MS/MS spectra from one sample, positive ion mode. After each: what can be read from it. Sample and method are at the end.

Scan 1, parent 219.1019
++++ [over 50%]	219.102 [C13H15O3+ (precursor)]
+++ [15 to 50%]	155.086 [C12H11+ loss of CH2O2 + H2O],173.097 [C12H13O+ loss of CH2O2]
++ [4 to 15%]	145.100 [C11H13+ loss of C2H2O3],163.075 [C10H11O2+ loss of C3H4O],191.109
+ [up to 4%]	115.054,117.068,119.087,128.063,129.071 [C10H9+ loss of C3H6O3],131.086 [C10H11+ loss of C3H4O3],132.053,139.073,144.055,144.096,146.075,146.103,147.079,153.075,156.087,157.064,157.095,158.071,163.120,164.077,174.103,192.114,201.089
Call: Composition C13H15O3+; not identified further. Estimated probability 1.00. RT 3.6 min.

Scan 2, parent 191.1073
++++ [over 50%]	145.101 [C11H13+ loss of CH2O2],191.106 [C12H15O2+ (precursor)]
+++ [15 to 50%]	117.070 [C9H9+ loss of C3H6O2],163.075 [C10H11O2+ loss of C2H4]
++ [4 to 15%]	115.055 [C9H7+ loss of C3H8O2],118.076
+ [up to 4%]	91.053,92.060,107.051,116.060,119.083,131.094,143.086,146.108,156.049,164.079,167.983
Call: Composition C12H15O2+; not identified further. May be an in-source fragment. Estimated probability 1.00. RT 3.6 min.

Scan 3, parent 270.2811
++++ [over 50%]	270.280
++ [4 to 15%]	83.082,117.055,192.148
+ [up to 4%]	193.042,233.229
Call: Unknown. RT 8.2 min.

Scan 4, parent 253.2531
++++ [over 50%]	141.128 [C9H17O+],253.252 [C17H33O+ (precursor)]
+++ [15 to 50%]	81.069 [C6H9+]
++ [4 to 15%]	83.086 [C6H11+],95.085 [C7H11+],97.101 [C7H13+],109.102 [C8H13+],123.116 [C9H15+],125.132 [C9H17+],137.134,142.131,169.159 [C11H21O+ loss of C6H12],235.244
+ [up to 4%]	104.104,111.118,124.124,141.093,157.158,179.172,183.175,236.244
Call: Composition C17H33O+; not identified further. Estimated probability 1.00. RT 6.6 min.

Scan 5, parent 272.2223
++++ [over 50%]	90.055 [C3H8NO2+]
+++ [15 to 50%]	272.223 [C15H30NO3+ (precursor)]
++ [4 to 15%]	81.068,95.085 [C7H11+],97.101 [C7H13+],109.102 [C8H13+],121.094,150.100,151.138,153.126,166.165,171.069,183.164,215.180,226.130,237.228,254.235,270.277
Call: Likely formula C15H29NO3 ([M+H]+, ion C15H30NO3+). Estimated probability 0.91. RT 5.7 min.
Candidates for C15H29NO3 [M+H]+, with the chance of each: 2-(dodecanoylamino)propanoic acid, CCCCCCCCCCCC(=O)NC(C)C(=O)O: 0.12; N-Dodecanoyl-N-methylglycine, CCCCCCCCCCCC(=O)N(C)CC(=O)O: 0.10; not listed: 0.78

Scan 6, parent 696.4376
++++ [over 50%]	696.437 [C30H66NO16+ (precursor)]
+++ [15 to 50%]	89.059 [C4H9O2+],133.086 [C6H13O3+],679.410 [C30H63O16+ loss of NH3]
++ [4 to 15%]	177.112 [C8H17O4+],680.411
+ [up to 4%]	87.044 [C4H7O2+],90.063,131.071 [C6H11O3+],134.092,178.114,221.136,263.156,283.175 [C12H27O7+],309.191,327.198,353.225 [C27H29+],397.247,441.266,485.287,635.391,681.420,682.425,693.331
Call: Composition C30H66NO16+; not identified further. Class: Organooxygen compounds. Estimated probability 0.99. RT 3.1 min.

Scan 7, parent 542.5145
++++ [over 50%]	524.502 [C33H66NO3+ loss of H2O],542.518 [C33H68NO4+ (precursor)]
+++ [15 to 50%]	270.279 [C17H36NO+]
++ [4 to 15%]	109.099,135.115,149.099,165.084,179.098,229.108,235.177,237.219,242.142,251.184,272.249,272.275,282.254,312.259,343.239,351.272,353.186,445.375,506.455,525.513,526.523,539.367,539.542,540.045,540.293,540.415,540.481,540.526,540.564
+ [up to 4%]	97.101 [C7H13+],198.224,313.282,341.172
Call: Composition C33H68NO4+; not identified further. Estimated probability 0.94. RT 9.3 min.

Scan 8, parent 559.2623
++++ [over 50%]	440.221,559.259
+++ [15 to 50%]	250.104 [C17H13FN+],276.119 [C19H15FN+],292.151 [C20H19FN+],441.228,466.204
++ [4 to 15%]	81.068,123.044,185.981,199.149,209.080 [C11H13O4+],237.096,238.105,249.096,251.104,259.175,277.095,293.152,306.128,320.144,321.250,336.188,373.252,378.224,380.166,398.172,404.203,422.216,423.171,437.235,438.206,467.212,541.247 [C33H34FN2O4+ loss of H2O],556.348,556.377
Call: Likely formula C33H35FN2O5 ([M+H]+, ion C33H36FN2O5+). Estimated probability 0.80. RT 5.2 min.

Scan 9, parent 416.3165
++++ [over 50%]	416.317 [C26H42NO3+ (precursor)]
+++ [15 to 50%]	76.039 [C2H6NO2+],323.272 [C24H35+ loss of C2H7NO3],341.282 [C24H37O+ loss of C2H5NO2],342.289
++ [4 to 15%]	96.088,109.104,111.083,119.090,123.117 [C9H15+],124.121,127.110,130.075,135.079,135.118 [C10H15+],136.041,151.113,157.088 [C11H11N+•],159.116 [C12H15+],163.116,171.120,172.100,173.126,177.119,179.145,187.144,211.156,215.180 [C16H23+],240.186 [C18H24+•],241.193,252.114,252.165,294.218 [C18H30O3+•],324.273,372.652,414.313
Call: Composition C26H42NO3+; not identified further. May be an in-source fragment. Estimated probability 0.99. RT 8.7 min.

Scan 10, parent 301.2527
++++ [over 50%]	81.033 [C5H5O+],301.254 [C21H33O+ (precursor)]
+++ [15 to 50%]	81.070 [C6H9+],95.049 [C6H7O+],107.050 [C7H7O+],109.101 [C8H13+],117.065
++ [4 to 15%]	85.102 [C6H13+],93.068,99.081 [C6H11O+],103.053,105.067,107.084,110.110,119.086 [C9H11+],121.065 [C8H9O+],133.099,135.118,145.098,157.104,169.098,175.112 [C12H15O+],175.149 [C13H19+],177.128 [C12H17O+],179.140,198.970,206.205,207.180,213.165 [C16H21+ loss of C5H12O],219.170,219.224,255.276,272.261,273.237,282.249,283.243 [C21H31+ loss of H2O]
Call: Composition C21H33O+; not identified further. Estimated probability 0.96. RT 7.0 min.
Candidates for C21H32O [M+H]+, with the chance of each: 5alpha-Pregn-2-en-20-one, CC(=O)C1CCC2C3CCC4CC=CCC4(C)C3CCC12C: 0.14; Allylestrenol, C=CCC1(O)CCC2C3CCC4=CCCCC4C3CCC21C: 0.09; C=CC1(O)CCC2C3CCC4CC=CCC4(C)C3CCC21C: 0.05; not listed: 0.72

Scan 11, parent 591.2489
++++ [over 50%]	573.238 [C29H30FN8O4+ loss of H2O],591.250 [C29H32FN8O5+ (precursor)]
+++ [15 to 50%]	278.134 [C19H17FN+],294.132,299.138,306.129,334.124,438.211 [C27H25FN5+],443.182,466.225,482.198,574.242,589.235
++ [4 to 15%]	177.022,188.099,197.132 [C15H17+],235.083,257.179,263.106,277.076,282.136,283.182,290.103,295.155,311.103,343.126,410.211,420.205,431.133,431.183,436.207 [C22H26N7O3+],454.204,455.209,456.214,464.193 [C24H26N5O5+],589.293
Call: Best formula C29H31FN8O5 as [M+H]+; not identified further. RT 4.1 min.

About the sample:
Organism: Homo sapiens
Acquired on: maXis impact HD
Sample: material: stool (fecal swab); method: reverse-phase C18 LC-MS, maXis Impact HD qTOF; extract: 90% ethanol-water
Study: American Gut Phase 1 - Metabolomics
Keywords: human, stool, fecal, metabolome
